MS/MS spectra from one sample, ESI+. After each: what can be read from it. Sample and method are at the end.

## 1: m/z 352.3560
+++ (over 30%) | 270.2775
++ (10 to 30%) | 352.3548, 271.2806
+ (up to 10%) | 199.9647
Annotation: Likely formula C23H45NO ([M+H]+, ion C23H46NO+). Estimated probability 0.91. RT 8.5 min.
Peaks:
270.2775: C17H36NO+ loss of C6H10
352.3548: precursor
Chance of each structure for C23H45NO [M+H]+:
N-cyclohexylheptadecanamide, CCCCCCCCCCCCCCCCC(=O)NC1CCCCC1, p=0.25
CCCCCCCCCCCCCCCC(=O)N(C)C1CCCCC1 (in silico), p=0.04
other, p=0.71

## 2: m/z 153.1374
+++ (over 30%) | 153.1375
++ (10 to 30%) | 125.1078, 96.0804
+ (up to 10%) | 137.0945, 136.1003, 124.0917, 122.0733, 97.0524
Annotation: Composition C9H17N2+; not identified further. Estimated probability 1.00. RT 12.2 min.
Peaks:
96.0804: C6H10N+ loss of C3H7N
125.1078: C7H13N2+ loss of C2H4
153.1375: precursor

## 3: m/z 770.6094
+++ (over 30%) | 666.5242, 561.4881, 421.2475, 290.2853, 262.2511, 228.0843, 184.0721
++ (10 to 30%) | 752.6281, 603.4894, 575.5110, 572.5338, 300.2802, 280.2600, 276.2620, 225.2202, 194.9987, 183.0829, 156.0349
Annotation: [M+H]+ of PC O-36:3, C44H84NO7P (rule-based lipid annotation). Sum composition; the individual chains are not resolved. RT 9.6 min.
Peaks:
184.0721: C5H15NO4P+
225.2202: C15H29O+
262.2511: C18H32N+
290.2853: C20H36N+
421.2475: C24H38O4P+
561.4881: C36H65O4+

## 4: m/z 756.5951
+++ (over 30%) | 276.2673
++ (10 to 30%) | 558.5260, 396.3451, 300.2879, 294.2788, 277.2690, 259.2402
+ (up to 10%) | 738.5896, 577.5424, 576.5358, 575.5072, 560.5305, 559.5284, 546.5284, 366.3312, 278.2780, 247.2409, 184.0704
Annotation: Likely formula C43H81NO9 ([M+H]+, ion C43H82NO9+). Estimated probability 0.98. RT 9.3 min.
Peaks:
247.2409: C18H31+
259.2402: C19H31+
276.2673: C19H34N+
294.2788: C19H36NO+
300.2879: C18H38NO2+
396.3451: C24H46NO3+
558.5260: C37H68NO2+
576.5358: C37H70NO3+
738.5896: C43H80NO8+ loss of H2O

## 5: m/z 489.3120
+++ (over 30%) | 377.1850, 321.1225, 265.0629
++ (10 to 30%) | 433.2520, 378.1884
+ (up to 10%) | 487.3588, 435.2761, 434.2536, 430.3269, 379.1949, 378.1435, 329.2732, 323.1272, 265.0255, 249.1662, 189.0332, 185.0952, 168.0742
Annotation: Likely formula C29H45O4P ([M+H]+, ion C29H46O4P+). Estimated probability 0.93. RT 8.6 min.
Peaks:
321.1225: C17H22O4P+
377.1850: C21H30O4P+
433.2520: C25H38O4P+ loss of C4H8
Chance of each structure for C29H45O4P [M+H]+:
bis(2,4-ditert-butylphenyl) methyl phosphate, COP(=O)(Oc1ccc(C(C)(C)C)cc1C(C)(C)C)Oc1ccc(C(C)(C)C)cc1C(C)(C)C, p=0.30
Cc1cc(C(C)(C)C)c(OP(=O)(O)Oc2ccc(C(C)(C)C)cc2C(C)(C)C)c(C(C)(C)C)c1 (in silico), p=0.08
other, p=0.62

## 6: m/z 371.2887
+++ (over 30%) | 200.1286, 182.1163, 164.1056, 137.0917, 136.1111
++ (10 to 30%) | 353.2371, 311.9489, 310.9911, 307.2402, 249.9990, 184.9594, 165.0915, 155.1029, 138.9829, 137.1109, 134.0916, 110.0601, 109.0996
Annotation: Composition C20H39N2O4+; not identified further. Estimated probability 0.93. RT 6.9 min.
Peaks:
110.0601: C6H8NO+
136.1111: C9H14N+
137.0917: C4H13N2O3+
164.1056: C10H14NO+
165.0915: C10H13O2+
182.1163: C10H16NO2+
200.1286: C10H18NO3+
307.2402: C18H31N2O2+ loss of C2H8O2

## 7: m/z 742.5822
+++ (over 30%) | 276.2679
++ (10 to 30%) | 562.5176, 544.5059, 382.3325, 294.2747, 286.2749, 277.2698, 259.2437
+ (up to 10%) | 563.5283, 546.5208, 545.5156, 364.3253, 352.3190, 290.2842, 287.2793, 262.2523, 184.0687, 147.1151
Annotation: [M+H]+ of HexCer 36:2;O3, C42H79NO9. Estimated probability 0.95. RT 9.0 min.
Peaks:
259.2437: C19H31+
262.2523: C18H32N+
276.2679: C19H34N+
286.2749: C17H36NO2+
290.2842: C20H36N+
352.3190: C22H42NO2+
382.3325: C23H44NO3+
544.5059: C36H66NO2+
545.5156: C33H69O5+
546.5208: C36H68NO2+
562.5176: C36H68NO3+

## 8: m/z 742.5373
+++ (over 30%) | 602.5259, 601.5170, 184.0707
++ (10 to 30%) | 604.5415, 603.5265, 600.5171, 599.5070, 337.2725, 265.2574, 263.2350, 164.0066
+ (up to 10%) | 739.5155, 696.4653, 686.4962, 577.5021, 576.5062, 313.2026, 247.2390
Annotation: Composition C41H77NO8P+; not identified further. Estimated probability 0.99. RT 8.6 min.
Peaks:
263.2350: C18H31O+
313.2026: C17H29O5+
337.2725: C21H37O3+
576.5062: C33H71NO4P+
599.5070: C39H67O4+
601.5170: C39H69O4+
602.5259: C35H73NO4P+

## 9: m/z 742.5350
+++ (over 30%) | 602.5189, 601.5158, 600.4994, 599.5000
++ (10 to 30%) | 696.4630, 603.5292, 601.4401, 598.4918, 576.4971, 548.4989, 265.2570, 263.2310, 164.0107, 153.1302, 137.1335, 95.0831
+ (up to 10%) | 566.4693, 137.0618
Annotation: Level 3: PE 36:3 | C41H76NO8P | [M+H]+. RT 8.1 min.
Peaks:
137.1335: C10H17+
164.0107: C4H7NO4P+
566.4693: C34H65NO3P+
576.4971: C36H66NO4+
598.4918: C35H69NO4P+
599.5000: C39H67O4+
600.4994: C38H66NO4+
601.5158: C39H69O4+

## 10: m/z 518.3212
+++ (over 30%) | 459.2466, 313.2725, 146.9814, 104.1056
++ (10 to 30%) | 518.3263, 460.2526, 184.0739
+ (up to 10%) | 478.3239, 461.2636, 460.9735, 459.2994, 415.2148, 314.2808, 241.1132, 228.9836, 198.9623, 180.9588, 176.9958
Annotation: [M+Na]+ of LPC 16:0, C24H50NO7P. Estimated probability 0.92. RT 6.0 min.
Peaks:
104.1056: C5H14NO+
146.9814: C2H5NaO4P+
313.2725: C19H37O3+
459.2466: C21H41NaO7P+ loss of C3H9N
461.2636: C21H43NaO7P+ loss of C3H7N
518.3263: precursor

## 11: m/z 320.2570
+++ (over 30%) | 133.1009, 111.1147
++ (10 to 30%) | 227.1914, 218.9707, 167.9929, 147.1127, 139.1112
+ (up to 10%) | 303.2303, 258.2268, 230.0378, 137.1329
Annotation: Composition C20H34NO2+; not identified further. Estimated probability 0.97. RT 7.0 min.
Peaks:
133.1009: C10H13+
137.1329: C10H17+
139.1112: C9H15O+
303.2303: C20H31O2+ loss of NH3

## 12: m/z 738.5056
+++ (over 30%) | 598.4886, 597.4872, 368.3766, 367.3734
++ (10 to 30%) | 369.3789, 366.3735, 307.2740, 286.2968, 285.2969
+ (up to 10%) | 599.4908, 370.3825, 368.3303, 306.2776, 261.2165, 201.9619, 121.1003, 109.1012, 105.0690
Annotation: Lipid: PE 36:5 (C41H72NO8P, [M+H]+). RT 8.8 min.
Peaks:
105.0690: C8H9+
109.1012: C8H13+
121.1003: C9H13+
306.2776: C20H36NO+
366.3735: C24H48NO+
368.3303: C26H42N+
597.4872: C39H65O4+

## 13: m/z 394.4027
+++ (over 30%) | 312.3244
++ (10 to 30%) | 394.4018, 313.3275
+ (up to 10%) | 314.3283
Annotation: Likely formula C26H51NO ([M+H]+, ion C26H52NO+). Class: Fatty Acyls. Estimated probability 0.94. RT 9.3 min.
Peaks:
312.3244: C20H42NO+ loss of C6H10
394.4018: precursor
Chance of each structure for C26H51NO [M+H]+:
CCCCCCCCCCCCCCCCCCCC(=O)NC1CCCCC1 (in silico), p=0.17
other, p=0.83

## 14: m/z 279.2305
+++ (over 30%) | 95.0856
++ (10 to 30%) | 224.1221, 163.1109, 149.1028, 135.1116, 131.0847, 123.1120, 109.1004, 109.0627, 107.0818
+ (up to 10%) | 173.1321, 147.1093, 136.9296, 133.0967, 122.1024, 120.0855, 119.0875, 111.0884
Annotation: Composition C18H31O2+; not identified further. Estimated probability 0.97. RT 6.1 min.
Peaks:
95.0856: C7H11+
109.1004: C8H13+
131.0847: C10H11+
163.1109: C11H15O+

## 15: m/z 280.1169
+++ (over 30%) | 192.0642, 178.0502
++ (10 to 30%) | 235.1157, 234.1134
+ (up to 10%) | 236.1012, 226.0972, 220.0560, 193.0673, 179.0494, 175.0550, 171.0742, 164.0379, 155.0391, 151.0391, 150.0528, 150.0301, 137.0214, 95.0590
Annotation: Likely formula C14H17NO5 ([M+H]+, ion C14H18NO5+). Estimated probability 0.96. RT 3.6 min.
Peaks:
151.0391: C8H7O3+
178.0502: C9H8NO3+
179.0494: C13H7O+
192.0642: C10H10NO3+ loss of C4H8O2
234.1134: C13H16NO3+ loss of CH2O2
Chance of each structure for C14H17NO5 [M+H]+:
CC(C)CC(C(=O)O)N1Cc2c(O)cc(O)cc2C1=O (in silico), p=0.22
other, p=0.78

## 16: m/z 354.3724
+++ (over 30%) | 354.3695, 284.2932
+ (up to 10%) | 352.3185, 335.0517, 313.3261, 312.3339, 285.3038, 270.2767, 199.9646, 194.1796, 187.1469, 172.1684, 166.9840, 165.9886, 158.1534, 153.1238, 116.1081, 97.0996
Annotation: Likely formula C23H47NO ([M+H]+, ion C23H48NO+). Estimated probability 0.90. RT 8.7 min.
Peaks:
116.1081: C6H14NO+
158.1534: C9H20NO+
172.1684: C10H22NO+
270.2767: C17H36NO+ loss of C6H12
284.2932: C18H38NO+ loss of C5H10
354.3695: precursor

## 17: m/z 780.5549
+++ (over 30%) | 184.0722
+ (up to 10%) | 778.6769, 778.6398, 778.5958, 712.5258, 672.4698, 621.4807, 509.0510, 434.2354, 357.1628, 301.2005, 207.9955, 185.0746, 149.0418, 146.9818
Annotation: Likely formula C44H78NO8P ([M+H]+, ion C44H79NO8P+). Class: Glycerophospholipids. Estimated probability 1.00. RT 10.8 min.
Peaks:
184.0722: C5H15NO4P+

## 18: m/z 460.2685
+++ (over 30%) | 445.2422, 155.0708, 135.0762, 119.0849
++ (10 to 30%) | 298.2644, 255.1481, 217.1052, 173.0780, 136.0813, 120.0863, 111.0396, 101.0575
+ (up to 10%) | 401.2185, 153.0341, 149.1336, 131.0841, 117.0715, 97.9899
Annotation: Composition C26H38NO6+; not identified further. Estimated probability 0.90. RT 5.4 min.
Peaks:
119.0849: C9H11+
131.0841: C10H11+
149.1336: C11H17+
155.0708: C8H11O3+
217.1052: C10H17O5+

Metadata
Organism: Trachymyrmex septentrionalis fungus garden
Instrument: maXis
Material: fungus garden
Latitude and longitude as deposited: 33.08 N, 81.77 W
Method: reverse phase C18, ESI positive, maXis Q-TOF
Extract: dichloromethane-methanol 2:1
Data set: IIN - Fungus-growing T. septentrionalis Gardens Extracts LC-MS/MS
